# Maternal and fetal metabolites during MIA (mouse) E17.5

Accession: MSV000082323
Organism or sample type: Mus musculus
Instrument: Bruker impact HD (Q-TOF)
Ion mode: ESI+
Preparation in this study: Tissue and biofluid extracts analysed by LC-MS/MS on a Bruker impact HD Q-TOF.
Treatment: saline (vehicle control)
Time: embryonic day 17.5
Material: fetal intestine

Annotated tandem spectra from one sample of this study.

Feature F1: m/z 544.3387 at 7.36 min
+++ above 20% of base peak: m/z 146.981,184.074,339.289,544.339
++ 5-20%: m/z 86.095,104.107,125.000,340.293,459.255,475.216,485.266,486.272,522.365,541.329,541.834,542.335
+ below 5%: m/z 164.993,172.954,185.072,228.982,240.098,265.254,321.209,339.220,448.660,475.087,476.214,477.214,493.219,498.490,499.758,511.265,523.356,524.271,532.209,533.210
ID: The ion is C26H52NNaO7P+. Likely class: Glycerophospholipids.
Assigned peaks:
- 104.107 C5H14NO+
- 164.993 C2H7NaO5P+
- 339.289 C19H40NaO3+
- 485.266 C23H43NaO7P+

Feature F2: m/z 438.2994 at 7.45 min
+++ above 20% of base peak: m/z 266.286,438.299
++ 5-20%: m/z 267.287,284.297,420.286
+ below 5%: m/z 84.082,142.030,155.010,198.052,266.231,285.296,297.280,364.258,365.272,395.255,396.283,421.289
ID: C21H45NO6P+; most likely C21H44NO6P as [M+H]+. No structure assigned. Likely class: Glycerophospholipids.
Assigned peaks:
- 266.286 C18H36N+
- 284.297 C18H38NO+
- 438.299 precursor

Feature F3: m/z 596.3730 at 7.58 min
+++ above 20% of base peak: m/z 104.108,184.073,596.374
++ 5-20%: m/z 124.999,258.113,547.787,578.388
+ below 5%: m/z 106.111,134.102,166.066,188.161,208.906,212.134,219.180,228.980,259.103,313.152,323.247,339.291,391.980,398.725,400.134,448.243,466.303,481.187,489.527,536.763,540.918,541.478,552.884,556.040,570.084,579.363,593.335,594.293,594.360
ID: Level 3: LPC 24:6 | C32H54NO7P | [M+H]+.
Assigned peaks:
- 104.108 C5H14NO+
- 166.066 C12H8N+
- 184.073 C5H15NO4P+
- 339.291 C21H39O3+
- 596.374 precursor

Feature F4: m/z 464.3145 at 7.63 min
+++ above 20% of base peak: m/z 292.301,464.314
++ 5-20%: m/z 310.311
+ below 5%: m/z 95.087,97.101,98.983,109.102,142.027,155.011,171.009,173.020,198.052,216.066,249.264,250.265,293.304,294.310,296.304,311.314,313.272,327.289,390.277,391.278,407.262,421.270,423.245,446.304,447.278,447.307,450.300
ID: C23H46NO6P, [M+H]+: LPE O-18:2 or an isomer (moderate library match).
Assigned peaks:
- 155.011 C3H8O5P+
- 292.301 C20H38N+
- 310.311 C20H40NO+
- 390.277 C20H41NO4P+
- 446.304 C23H45NO5P+
- 464.314 precursor

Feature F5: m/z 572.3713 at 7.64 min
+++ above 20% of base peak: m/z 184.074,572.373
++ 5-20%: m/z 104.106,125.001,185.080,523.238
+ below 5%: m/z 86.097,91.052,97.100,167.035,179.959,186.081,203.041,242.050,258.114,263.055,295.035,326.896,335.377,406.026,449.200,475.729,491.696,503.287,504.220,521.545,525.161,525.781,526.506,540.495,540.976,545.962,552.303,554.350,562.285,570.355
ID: [M+H]+ of LPC 22:4, C30H54NO7P (rule-based lipid annotation).
Assigned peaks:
- 125.001 C2H6O4P+
- 184.074 C5H15NO4P+
- 258.114 C15H16NO3+
- 572.373 precursor

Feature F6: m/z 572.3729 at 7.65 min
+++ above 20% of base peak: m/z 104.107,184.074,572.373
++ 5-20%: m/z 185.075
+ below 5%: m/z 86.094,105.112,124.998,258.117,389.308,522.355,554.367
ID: lysophosphatidylcholine; LPC 22:4; C30H54NO7P; [M+H]+. The chain is known only by its carbons and double bonds.
Assigned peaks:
- 104.107 C5H14NO+
- 184.074 C5H15NO4P+
- 389.308 C25H41O3+
- 572.373 precursor

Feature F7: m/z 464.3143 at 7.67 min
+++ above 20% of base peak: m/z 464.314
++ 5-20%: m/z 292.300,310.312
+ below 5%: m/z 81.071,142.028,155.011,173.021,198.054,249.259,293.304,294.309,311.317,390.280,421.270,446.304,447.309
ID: [M+H]+ of LPE O-18:2, C23H46NO6P; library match, given at the level the spectrum supports. The chain is known only by its carbons and double bonds.
Assigned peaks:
- 155.011 C3H8O5P+
- 173.021 C3H10O6P+
- 198.054 C5H13NO5P+
- 292.300 C20H38N+
- 310.312 C20H40NO+
- 390.280 C20H41NO4P+
- 446.304 C23H45NO5P+
- 464.314 precursor

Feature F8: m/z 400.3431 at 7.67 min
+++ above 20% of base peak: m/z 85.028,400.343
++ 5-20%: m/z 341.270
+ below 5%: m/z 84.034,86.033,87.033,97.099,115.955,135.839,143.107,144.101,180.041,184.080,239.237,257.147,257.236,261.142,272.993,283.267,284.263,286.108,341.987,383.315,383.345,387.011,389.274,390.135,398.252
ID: Level 3: CAR 16:0 | C23H45NO4 | [M+H]+. Branching and the place of the chain on the backbone are not determined.
Assigned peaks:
- 85.028 C4H5O2+
- 239.237 C16H31O+
- 341.270 C20H37O4+
- 400.343 precursor

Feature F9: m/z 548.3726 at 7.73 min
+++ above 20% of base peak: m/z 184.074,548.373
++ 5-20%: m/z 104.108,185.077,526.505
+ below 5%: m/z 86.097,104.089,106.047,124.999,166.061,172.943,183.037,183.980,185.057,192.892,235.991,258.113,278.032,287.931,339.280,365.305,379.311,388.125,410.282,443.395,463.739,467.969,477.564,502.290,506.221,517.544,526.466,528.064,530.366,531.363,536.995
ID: Fragments are those of a lysophosphatidylcholine. Mass fits LPC 20:2, C28H54NO7P, as [M+H]+.
Assigned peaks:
- 86.097 C5H12N+
- 104.108 C5H14NO+
- 124.999 C2H6O4P+
- 184.074 C5H15NO4P+
- 258.113 C15H16NO3+
- 530.366 C28H53NO6P+
- 548.373 precursor

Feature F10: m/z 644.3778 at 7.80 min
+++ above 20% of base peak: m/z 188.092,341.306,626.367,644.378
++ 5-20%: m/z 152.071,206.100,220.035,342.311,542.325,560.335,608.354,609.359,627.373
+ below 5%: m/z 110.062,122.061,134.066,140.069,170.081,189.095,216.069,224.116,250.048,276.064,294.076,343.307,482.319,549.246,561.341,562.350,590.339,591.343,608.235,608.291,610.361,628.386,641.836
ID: C29H59NO12P+; most likely C29H58NO12P as [M+H]+. No structure assigned. Likely class: Glycerophospholipids.
Assigned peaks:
- 122.061 C7H8NO+
- 152.071 C8H10NO2+
- 188.092 C8H14NO4+
- 250.048 C8H13NO6P+
- 276.064 C10H15NO6P+
- 294.076 C10H17NO7P+
- 341.306 C21H41O3+
- 626.367 C29H57NO11P+
- 644.378 precursor
Candidates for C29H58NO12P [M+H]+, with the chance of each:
- 0.18 CCCCCCCCCCCCCCCCCC(=O)OCC(O)COP(=O)(O)OCCNCC1(O)OCC(O)C(O)C1O
- 0.17 CCCCCCCCCCCCCCCCCC(=O)OC(CO)COP(=O)(O)OCCNCC1(O)OCC(O)C(O)C1O
- 0.65 not listed

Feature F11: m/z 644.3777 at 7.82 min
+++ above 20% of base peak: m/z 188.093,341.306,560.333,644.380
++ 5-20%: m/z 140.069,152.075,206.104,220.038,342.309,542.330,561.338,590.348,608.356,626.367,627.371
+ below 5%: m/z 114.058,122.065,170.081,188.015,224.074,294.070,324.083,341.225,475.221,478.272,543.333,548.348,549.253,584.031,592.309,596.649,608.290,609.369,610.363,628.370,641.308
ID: C29H59NO12P+; most likely C29H58NO12P as [M+H]+. No structure assigned.
Assigned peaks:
- 188.093 C8H14NO4+
- 206.104 C8H16NO5+
- 220.038 C7H11NO5P+
- 341.225 C19H34O3P+
- 341.306 C21H41O3+
- 590.348 C29H53NO9P+
- 608.356 C29H55NO10P+
- 626.367 C29H57NO11P+
- 644.380 precursor
Candidates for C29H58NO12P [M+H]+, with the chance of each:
- 0.18 CCCCCCCCCCCCCCCCCC(=O)OCC(O)COP(=O)(O)OCCNCC1(O)OCC(O)C(O)C1O
- 0.17 CCCCCCCCCCCCCCCCCC(=O)OC(CO)COP(=O)(O)OCCNCC1(O)OCC(O)C(O)C1O
- 0.65 not listed

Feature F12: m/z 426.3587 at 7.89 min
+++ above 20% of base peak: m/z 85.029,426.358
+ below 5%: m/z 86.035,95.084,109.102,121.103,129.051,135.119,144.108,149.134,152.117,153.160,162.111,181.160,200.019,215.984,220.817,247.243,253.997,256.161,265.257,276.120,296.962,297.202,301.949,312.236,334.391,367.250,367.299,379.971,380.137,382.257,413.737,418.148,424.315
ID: The ion is C25H48NO4+.
Assigned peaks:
- 85.029 C4H5O2+
- 149.134 C11H17+
- 181.160 C12H21O+
- 247.243 C18H31+
- 426.358 precursor

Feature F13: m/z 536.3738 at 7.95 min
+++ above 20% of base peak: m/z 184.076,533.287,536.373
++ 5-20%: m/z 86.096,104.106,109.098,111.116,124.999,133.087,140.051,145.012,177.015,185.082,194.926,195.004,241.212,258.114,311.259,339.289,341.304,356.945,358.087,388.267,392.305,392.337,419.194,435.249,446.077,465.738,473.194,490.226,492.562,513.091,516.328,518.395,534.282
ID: LPC 19:1, C27H54NO7P, [M+H]+; lysophosphatidylcholine by its class-specific fragments. Double-bond position and branching are not determined.
Assigned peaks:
- 86.096 C5H12N+
- 184.076 C12H10NO+
- 311.259 C19H35O3+
- 536.373 precursor

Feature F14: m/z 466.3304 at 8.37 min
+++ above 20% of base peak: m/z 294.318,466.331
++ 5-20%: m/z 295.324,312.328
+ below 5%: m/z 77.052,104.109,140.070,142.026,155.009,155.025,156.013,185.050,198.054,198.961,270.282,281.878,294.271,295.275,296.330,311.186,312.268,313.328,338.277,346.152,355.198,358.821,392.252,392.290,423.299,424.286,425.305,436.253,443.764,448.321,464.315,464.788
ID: C23H49NO6P+; most likely C23H48NO6P as [M+H]+. No structure assigned.
Assigned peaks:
- 198.054 C5H13NO5P+
- 294.318 C20H40N+
- 312.328 C20H42NO+
- 448.321 C23H47NO5P+
- 466.331 precursor
Candidates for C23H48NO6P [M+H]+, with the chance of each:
- 0.09 CCCCCCCCC=CCCCCCCCCNCCOP(=O)(O)OCC(O)CO (in silico)
- 0.91 not listed

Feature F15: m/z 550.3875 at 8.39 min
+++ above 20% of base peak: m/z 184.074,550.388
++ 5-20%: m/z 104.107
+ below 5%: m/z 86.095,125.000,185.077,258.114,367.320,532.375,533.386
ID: Level 3: LPC 20:1 | C28H56NO7P | [M+H]+.
Assigned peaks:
- 104.107 C5H14NO+
- 125.000 C2H6O4P+
- 184.074 C5H15NO4P+
- 550.388 precursor

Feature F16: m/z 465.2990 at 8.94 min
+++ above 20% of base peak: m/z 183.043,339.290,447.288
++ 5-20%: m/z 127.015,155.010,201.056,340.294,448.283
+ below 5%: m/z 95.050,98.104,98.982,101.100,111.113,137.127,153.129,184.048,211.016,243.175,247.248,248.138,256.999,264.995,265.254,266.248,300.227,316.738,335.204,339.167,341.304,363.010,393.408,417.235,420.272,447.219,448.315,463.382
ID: C23H46O7P+; most likely C23H45O7P as [M+H]+. No structure assigned. Likely class: Glycerophospholipids.
Assigned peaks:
- 127.015 C2H8O4P+
- 155.010 C3H8O5P+
- 183.043 C5H12O5P+
- 339.290 C21H39O3+
- 447.288 C23H44O6P+
Candidates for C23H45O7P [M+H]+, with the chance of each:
- 0.50 CCCCCCCCC=CCCCCCCCC(=O)OCC(O)COP(=O)(O)OCC
- 0.18 CCCCCCCCC=CCCCCCCCC(=O)OCC(O)COP(=O)(OC)OC
- 0.32 not listed

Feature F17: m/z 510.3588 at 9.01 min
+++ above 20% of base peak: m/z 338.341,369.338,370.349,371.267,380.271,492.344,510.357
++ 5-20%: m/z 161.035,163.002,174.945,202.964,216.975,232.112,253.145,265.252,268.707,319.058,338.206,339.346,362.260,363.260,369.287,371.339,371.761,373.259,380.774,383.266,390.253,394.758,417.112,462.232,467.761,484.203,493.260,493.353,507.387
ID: lysophosphatidylethanolamine; LPE 20:0; C25H52NO7P; [M+H]+.
Assigned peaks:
- 163.002 CH8O7P+
- 232.112 C10H19NO3P+
- 253.145 C14H21O4+
- 369.338 C23H45O3+
- 510.357 precursor

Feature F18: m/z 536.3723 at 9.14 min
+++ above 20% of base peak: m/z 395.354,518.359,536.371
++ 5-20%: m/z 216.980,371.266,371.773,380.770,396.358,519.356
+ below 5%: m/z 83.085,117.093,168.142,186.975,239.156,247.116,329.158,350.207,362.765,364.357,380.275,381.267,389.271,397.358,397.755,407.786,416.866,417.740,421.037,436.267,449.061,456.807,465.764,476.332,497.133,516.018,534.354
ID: lysophosphatidylethanolamine; LPE 22:1; C27H54NO7P; [M+H]+. Double-bond position and branching are not determined.
Assigned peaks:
- 83.085 C6H11+
- 389.271 C24H37O4+
- 395.354 C25H47O3+
- 536.371 precursor
